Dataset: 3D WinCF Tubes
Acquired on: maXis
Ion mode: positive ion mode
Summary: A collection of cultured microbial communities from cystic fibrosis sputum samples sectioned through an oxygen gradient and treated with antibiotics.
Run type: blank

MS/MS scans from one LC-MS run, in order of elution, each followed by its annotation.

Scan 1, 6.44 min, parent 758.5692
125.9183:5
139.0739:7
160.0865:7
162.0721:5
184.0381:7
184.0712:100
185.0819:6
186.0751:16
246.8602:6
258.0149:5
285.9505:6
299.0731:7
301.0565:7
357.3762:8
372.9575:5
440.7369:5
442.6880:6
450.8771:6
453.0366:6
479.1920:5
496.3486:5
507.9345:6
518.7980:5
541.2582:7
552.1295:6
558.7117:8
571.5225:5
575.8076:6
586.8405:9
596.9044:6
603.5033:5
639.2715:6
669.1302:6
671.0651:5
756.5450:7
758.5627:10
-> [M+H]+ of PC 34:2, C42H80NO8P (rule-based lipid annotation).

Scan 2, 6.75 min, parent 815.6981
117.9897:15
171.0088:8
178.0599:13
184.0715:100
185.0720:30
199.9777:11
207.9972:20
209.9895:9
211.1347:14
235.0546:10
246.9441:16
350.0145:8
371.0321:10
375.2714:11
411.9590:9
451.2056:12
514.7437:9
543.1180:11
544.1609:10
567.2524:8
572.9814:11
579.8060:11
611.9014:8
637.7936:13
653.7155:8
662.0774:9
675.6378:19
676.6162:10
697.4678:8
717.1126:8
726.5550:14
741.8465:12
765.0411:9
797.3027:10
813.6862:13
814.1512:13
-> Level 3: SM 42:1;O2 | C47H95N2O6P | [M+H]+.

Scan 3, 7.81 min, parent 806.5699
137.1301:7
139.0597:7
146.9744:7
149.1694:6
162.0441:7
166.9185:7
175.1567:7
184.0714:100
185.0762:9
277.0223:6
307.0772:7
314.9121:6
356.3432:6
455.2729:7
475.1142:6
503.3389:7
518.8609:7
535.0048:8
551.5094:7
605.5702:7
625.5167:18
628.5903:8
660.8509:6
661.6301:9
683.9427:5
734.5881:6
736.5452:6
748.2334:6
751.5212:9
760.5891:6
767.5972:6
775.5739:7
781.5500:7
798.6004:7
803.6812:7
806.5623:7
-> Fragments are those of a phosphatidylcholine. Mass fits PC 38:6, C46H80NO8P, as [M+H]+.

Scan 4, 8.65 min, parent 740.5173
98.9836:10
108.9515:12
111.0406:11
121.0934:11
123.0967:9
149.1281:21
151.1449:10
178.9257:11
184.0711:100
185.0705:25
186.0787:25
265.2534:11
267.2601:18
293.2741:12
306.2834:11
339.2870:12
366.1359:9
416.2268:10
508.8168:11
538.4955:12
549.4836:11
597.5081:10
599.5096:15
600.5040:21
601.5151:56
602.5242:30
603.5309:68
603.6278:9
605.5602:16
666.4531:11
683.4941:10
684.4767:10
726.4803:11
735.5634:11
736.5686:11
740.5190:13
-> Ion formula C39H76NNaO8P+; adduct and structure open. Class: Glycerophospholipids. Another ion of the same compound would help confirm this.

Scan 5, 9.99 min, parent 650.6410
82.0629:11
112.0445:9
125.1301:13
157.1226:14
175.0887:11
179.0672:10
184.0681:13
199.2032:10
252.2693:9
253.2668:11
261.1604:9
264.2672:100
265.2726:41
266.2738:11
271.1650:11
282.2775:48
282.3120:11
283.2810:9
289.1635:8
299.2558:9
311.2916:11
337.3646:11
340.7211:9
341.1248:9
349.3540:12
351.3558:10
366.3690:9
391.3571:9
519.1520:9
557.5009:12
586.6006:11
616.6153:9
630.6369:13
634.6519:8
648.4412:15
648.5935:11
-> ceramide; Cer 18:1;O2/24:0; C42H83NO3; [M+H]+.

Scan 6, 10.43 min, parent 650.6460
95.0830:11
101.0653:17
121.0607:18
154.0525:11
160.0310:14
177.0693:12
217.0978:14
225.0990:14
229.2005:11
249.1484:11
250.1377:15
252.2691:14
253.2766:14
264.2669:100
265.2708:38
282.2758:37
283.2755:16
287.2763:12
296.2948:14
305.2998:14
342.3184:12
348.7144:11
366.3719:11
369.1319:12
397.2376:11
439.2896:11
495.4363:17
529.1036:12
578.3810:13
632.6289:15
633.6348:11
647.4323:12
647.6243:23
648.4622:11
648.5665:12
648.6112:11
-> Lipid: Cer 18:1;O2/24:0 (C42H83NO3, [M+H]+).

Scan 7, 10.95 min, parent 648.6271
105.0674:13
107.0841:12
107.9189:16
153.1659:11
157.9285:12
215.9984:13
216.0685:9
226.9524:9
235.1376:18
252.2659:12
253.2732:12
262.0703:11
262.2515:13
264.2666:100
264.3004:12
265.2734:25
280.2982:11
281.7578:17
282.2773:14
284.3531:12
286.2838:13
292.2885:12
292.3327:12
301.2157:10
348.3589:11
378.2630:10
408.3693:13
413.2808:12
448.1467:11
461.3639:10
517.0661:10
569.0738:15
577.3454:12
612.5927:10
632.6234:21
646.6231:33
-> Cer 18:1;O2/24:1, C42H81NO3, [M+H]+; ceramide by its class-specific fragments.

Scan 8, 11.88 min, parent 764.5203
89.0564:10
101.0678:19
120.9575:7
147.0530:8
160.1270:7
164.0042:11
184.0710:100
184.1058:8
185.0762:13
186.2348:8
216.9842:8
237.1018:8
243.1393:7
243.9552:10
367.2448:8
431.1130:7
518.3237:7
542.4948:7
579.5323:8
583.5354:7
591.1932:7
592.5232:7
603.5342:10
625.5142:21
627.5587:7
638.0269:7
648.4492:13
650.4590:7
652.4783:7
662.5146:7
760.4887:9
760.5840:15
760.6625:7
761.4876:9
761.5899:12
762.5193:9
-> Best ion formula, uncertain: C43H75NO8P+. Class: Glycerophospholipids.
